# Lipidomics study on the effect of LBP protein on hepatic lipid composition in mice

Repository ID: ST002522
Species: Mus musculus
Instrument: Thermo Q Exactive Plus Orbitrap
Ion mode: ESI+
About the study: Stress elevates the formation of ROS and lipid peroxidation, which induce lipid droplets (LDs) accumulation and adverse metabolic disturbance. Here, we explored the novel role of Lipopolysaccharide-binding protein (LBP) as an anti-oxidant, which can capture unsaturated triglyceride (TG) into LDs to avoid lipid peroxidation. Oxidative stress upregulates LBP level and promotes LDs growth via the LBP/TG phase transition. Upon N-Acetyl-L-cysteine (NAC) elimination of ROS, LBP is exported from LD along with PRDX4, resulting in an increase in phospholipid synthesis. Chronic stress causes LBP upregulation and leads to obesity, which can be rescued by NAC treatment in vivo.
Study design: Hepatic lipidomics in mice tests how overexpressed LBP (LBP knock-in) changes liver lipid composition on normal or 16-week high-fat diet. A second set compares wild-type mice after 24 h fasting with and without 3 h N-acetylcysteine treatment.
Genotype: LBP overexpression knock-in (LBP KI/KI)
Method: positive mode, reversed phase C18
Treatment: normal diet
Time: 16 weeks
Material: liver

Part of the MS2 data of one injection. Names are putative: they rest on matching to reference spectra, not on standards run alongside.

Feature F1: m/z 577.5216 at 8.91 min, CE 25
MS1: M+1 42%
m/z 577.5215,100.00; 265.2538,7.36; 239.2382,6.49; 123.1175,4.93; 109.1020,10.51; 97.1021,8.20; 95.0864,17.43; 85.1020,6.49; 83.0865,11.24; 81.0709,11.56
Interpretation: Ion formula C37H69O4+; adduct and structure open. Likely class: Glycerolipids.
Peak assignments: 81.0709 C6H9+; 83.0865 C6H11+; 85.1020 C6H13+; 95.0864 C7H11+; 97.1021 C7H13+; 109.1020 C8H13+; 123.1175 C9H15+; 239.2382 C16H31O+; 577.5215 C37H69O4+ precursor

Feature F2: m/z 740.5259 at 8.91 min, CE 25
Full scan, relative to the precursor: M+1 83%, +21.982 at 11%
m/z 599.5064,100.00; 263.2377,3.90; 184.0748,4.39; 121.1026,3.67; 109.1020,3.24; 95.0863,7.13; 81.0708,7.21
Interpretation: Level 3: PE 36:4 | C41H74NO8P | [M+H]+.
Peak assignments: 81.0708 C6H9+; 95.0863 C7H11+; 599.5064 C39H67O4+

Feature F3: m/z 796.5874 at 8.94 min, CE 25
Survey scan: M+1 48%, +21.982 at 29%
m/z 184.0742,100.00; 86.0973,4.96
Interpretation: Ion formula C45H83NO8P+; adduct and structure open.
Peak assignments: 86.0973 C5H12N+; 184.0742 C5H15NO4P+

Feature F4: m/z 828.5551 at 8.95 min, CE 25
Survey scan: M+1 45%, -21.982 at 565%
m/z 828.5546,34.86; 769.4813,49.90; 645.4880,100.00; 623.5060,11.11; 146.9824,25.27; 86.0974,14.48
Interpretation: Ion C46H80NNaO8P+, likely [M+Na]+ of C46H80NO8P; structure open. Likely class: Glycerophospholipids.
Peak assignments: 86.0974 C5H12N+; 146.9824 C2H5NaO4P+; 645.4880 C34H71NaO7P+; 828.5546 C46H80NNaO8P+ precursor

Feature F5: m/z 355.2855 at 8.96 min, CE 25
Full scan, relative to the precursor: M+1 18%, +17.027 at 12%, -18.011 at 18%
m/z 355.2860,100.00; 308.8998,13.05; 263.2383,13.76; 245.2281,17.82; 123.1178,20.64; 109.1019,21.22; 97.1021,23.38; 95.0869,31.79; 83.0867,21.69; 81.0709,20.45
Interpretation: Ion formula C21H39O4+; adduct and structure open.
Peak assignments: 81.0709 C6H9+; 83.0867 C6H11+; 95.0869 C7H11+; 97.1021 C7H13+; 109.1019 C8H13+; 123.1178 C9H15+; 245.2281 C18H29+; 263.2383 C18H31O+ (loss of C3H8O3); 355.2860 C21H39O4+ precursor

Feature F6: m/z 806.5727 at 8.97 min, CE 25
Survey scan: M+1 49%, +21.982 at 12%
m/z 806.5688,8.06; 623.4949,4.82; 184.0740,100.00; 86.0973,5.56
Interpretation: [M+H]+ of PC 38:6, C46H80NO8P (rule-based lipid annotation).
Peak assignments: 86.0973 C5H12N+; 184.0740 C5H15NO4P+; 806.5688 C46H81NO8P+ precursor

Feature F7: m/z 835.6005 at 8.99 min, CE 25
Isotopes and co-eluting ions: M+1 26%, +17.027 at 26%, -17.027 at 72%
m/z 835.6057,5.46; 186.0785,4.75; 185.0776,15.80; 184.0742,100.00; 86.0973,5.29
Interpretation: Ion formula C47H84N2O8P+; adduct and structure open. Another ion of the same compound would help confirm this.
Peak assignments: 86.0973 C5H12N+; 184.0742 C5H15NO4P+; 835.6057 C47H84N2O8P+ precursor

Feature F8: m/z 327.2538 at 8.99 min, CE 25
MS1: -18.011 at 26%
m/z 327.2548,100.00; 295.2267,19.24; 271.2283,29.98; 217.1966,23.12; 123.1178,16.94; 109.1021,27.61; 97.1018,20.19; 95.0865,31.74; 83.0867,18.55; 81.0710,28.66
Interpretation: Ion formula C19H35O4+; adduct and structure open.
Peak assignments: 81.0710 C6H9+; 83.0867 C6H11+; 95.0865 C7H11+; 97.1018 C7H13+; 109.1021 C8H13+; 123.1178 C9H15+; 217.1966 C16H25+; 271.2283 C16H31O3+ (loss of C3H4O); 327.2548 C19H35O4+ precursor

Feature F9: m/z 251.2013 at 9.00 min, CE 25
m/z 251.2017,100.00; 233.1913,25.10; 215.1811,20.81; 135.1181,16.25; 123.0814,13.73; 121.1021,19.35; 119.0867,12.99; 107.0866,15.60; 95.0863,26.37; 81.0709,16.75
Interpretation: Ion formula C16H27O2+; adduct and structure open.
Peak assignments: 81.0709 C6H9+; 95.0863 C7H11+; 107.0866 C8H11+; 119.0867 C9H11+; 121.1021 C9H13+; 123.0814 C8H11O+; 135.1181 C10H15+; 215.1811 C16H23+ (loss of 2 H2O); 233.1913 C16H25O+ (loss of H2O); 251.2017 C16H27O2+ precursor

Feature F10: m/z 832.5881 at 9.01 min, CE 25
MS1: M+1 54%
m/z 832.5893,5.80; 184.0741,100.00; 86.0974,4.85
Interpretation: Ion C48H83NO8P+, likely [M+H]+ of C48H82NO8P; structure open. Likely class: Glycerophospholipids.
Peak assignments: 86.0974 C5H12N+; 184.0741 C5H15NO4P+; 832.5893 C48H83NO8P+ precursor

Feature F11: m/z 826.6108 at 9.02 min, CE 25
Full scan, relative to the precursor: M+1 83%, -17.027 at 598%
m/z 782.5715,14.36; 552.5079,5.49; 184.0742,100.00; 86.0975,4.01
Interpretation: Unassigned.

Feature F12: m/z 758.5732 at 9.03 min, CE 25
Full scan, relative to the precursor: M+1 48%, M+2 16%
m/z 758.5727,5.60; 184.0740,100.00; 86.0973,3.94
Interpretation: Lipid PC 34:2 (C42H80NO8P, [M+H]+); chains and positions are not fixed.
Peak assignments: 184.0740 C5H15NO4P+; 758.5727 C42H81NO8P+ precursor

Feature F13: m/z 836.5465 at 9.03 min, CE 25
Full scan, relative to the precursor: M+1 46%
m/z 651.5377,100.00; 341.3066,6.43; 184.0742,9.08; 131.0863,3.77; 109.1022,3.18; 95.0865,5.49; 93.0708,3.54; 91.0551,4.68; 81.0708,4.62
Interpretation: PS 40:6, C46H78NO10P, [M+H]+; phosphatidylserine by its class-specific fragments.
Peak assignments: 81.0708 C6H9+; 91.0551 C7H7+; 95.0865 C7H11+

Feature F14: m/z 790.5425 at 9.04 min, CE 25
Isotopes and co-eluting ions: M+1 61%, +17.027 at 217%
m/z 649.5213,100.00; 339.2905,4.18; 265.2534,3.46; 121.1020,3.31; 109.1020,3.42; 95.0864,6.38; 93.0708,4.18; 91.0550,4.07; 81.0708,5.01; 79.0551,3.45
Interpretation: PE 40:7, C45H76NO8P, [M+H]+; phosphatidylethanolamine by its class-specific fragments.
Peak assignments: 81.0708 C6H9+; 91.0550 C7H7+; 93.0708 C7H9+; 95.0864 C7H11+

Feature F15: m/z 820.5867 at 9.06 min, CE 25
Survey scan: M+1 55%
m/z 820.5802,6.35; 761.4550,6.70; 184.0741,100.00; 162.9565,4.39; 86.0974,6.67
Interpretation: Ion formula C47H83NO8P+; adduct and structure open. Likely class: Glycerophospholipids.
Peak assignments: 86.0974 C5H12N+; 184.0741 C5H15NO4P+

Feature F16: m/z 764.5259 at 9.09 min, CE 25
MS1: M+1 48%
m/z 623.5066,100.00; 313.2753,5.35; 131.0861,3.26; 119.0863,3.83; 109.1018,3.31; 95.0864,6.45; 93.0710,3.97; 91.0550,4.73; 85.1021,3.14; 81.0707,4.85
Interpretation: [M+H]+ of PE 38:6, C43H74NO8P (rule-based lipid annotation).
Peak assignments: 81.0707 C6H9+; 91.0550 C7H7+; 95.0864 C7H11+; 313.2753 C19H37O3+

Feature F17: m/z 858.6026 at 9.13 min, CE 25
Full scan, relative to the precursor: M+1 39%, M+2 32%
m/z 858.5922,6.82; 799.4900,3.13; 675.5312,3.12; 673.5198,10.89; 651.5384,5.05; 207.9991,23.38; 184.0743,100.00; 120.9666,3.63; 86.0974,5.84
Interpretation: Level 3: PC 42:8 | C50H84NO8P | [M+H]+.
Peak assignments: 86.0974 C5H12N+; 184.0743 C5H15NO4P+

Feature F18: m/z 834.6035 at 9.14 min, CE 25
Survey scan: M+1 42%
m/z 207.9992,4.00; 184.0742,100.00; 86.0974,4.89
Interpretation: Fragments are those of a phosphatidylcholine. Mass fits PC 40:6, C48H84NO8P, as [M+H]+.
Peak assignments: 86.0974 C5H12N+; 184.0742 C5H15NO4P+

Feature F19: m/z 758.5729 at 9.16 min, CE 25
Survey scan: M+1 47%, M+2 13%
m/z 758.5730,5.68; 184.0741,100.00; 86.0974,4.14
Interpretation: Lipid PC 34:2 (C42H80NO8P, [M+H]+); chains and positions are not fixed.
Peak assignments: 86.0974 C5H12N+; 184.0741 C5H15NO4P+; 758.5730 C42H81NO8P+ precursor

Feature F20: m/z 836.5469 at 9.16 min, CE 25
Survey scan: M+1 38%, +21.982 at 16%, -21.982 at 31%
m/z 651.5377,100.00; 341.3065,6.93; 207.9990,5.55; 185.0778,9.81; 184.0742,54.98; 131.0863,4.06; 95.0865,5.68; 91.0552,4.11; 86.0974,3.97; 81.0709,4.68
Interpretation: Level 3: PS 40:6 | C46H78NO10P | [M+H]+.
Peak assignments: 81.0709 C6H9+; 91.0552 C7H7+; 95.0865 C7H11+; 131.0863 C10H11+

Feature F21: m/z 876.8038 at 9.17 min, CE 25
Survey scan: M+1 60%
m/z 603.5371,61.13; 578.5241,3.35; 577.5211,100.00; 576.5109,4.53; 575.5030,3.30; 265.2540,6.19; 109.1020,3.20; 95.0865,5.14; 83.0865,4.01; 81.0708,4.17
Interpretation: Level 3: TG 52:2 | C55H102O6 | [M+NH4]+.
Peak assignments: 81.0708 C6H9+; 83.0865 C6H11+; 95.0865 C7H11+; 265.2540 C18H33O+

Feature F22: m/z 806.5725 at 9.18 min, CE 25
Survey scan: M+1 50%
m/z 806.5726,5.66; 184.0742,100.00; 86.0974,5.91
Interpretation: Ion C46H81NO8P+, likely [M+H]+ of C46H80NO8P; structure open. Likely class: Glycerophospholipids.
Peak assignments: 86.0974 C5H12N+; 184.0742 C5H15NO4P+; 806.5726 C46H81NO8P+ precursor

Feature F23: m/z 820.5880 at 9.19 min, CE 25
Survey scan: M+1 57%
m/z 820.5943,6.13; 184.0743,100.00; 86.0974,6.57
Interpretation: Ion C47H83NO8P+, likely [M+H]+ of C47H82NO8P; structure open. Likely class: Glycerophospholipids.
Peak assignments: 86.0974 C5H12N+; 184.0743 C5H15NO4P+; 820.5943 C47H83NO8P+ precursor

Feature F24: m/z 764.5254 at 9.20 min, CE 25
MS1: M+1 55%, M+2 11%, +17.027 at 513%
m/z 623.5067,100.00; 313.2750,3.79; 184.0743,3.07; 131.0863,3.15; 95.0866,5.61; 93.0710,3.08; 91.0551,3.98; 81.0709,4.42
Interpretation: phosphatidylethanolamine; PE 38:6; C43H74NO8P; [M+H]+.
Peak assignments: 81.0709 C6H9+; 95.0866 C7H11+

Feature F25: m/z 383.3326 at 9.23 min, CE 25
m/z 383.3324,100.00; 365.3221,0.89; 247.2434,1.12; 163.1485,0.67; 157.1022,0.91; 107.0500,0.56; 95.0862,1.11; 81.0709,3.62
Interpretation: Ion formula C27H43O+; adduct and structure open. Likely class: Steroids and steroid derivatives.
Peak assignments: 81.0709 C6H9+; 95.0862 C7H11+; 107.0500 C7H7O+; 157.1022 C12H13+; 163.1485 C12H19+; 247.2434 C18H31+; 365.3221 C27H41+ (loss of H2O); 383.3324 C27H43O+ precursor

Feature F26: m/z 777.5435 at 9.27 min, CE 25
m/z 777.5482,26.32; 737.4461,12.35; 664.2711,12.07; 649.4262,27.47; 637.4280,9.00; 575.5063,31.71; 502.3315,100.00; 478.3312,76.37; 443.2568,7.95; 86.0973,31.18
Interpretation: Unknown.

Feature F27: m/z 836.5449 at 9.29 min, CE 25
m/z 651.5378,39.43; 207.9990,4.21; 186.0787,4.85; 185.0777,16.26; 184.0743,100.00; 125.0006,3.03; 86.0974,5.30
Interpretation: Ion C46H79NO10P+, likely [M+H]+ of C46H78NO10P; structure open. Likely class: Glycerophospholipids.
Peak assignments: 86.0974 C5H12N+; 184.0743 C5H15NO4P+

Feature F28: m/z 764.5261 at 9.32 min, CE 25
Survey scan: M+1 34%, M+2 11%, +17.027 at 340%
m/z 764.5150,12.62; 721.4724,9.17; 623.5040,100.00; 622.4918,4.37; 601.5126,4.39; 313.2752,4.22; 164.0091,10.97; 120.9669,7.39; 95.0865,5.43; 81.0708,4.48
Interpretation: C43H74NO8P, [M+H]+: PE 38:6 or an isomer (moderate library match). Compound class: phosphatidylethanolamine.
Peak assignments: 95.0865 C7H11+; 313.2752 C19H37O3+

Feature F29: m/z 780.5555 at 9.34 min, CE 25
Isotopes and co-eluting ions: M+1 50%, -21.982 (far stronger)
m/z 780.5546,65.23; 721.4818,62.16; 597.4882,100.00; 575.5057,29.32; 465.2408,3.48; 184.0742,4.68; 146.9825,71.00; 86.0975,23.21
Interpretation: Ion formula C42H80NNaO8P+; adduct and structure open. Likely class: Glycerophospholipids.
Peak assignments: 86.0975 C5H12N+; 146.9825 C2H5NaO4P+; 575.5057 C35H68NaO4+; 597.4882 C37H66NaO4+; 721.4818 C39H71NaO8P+ (loss of C3H9N); 780.5546 C42H80NNaO8P+ precursor

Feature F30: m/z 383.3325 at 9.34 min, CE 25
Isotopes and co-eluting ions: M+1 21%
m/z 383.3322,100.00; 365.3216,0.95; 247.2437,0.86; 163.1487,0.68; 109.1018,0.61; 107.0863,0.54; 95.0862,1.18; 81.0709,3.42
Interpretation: Ion formula C27H43O+; adduct and structure open.
Peak assignments: 81.0709 C6H9+; 95.0862 C7H11+; 107.0863 C8H11+; 109.1018 C8H13+; 163.1487 C12H19+; 247.2437 C18H31+; 383.3322 C27H43O+ precursor
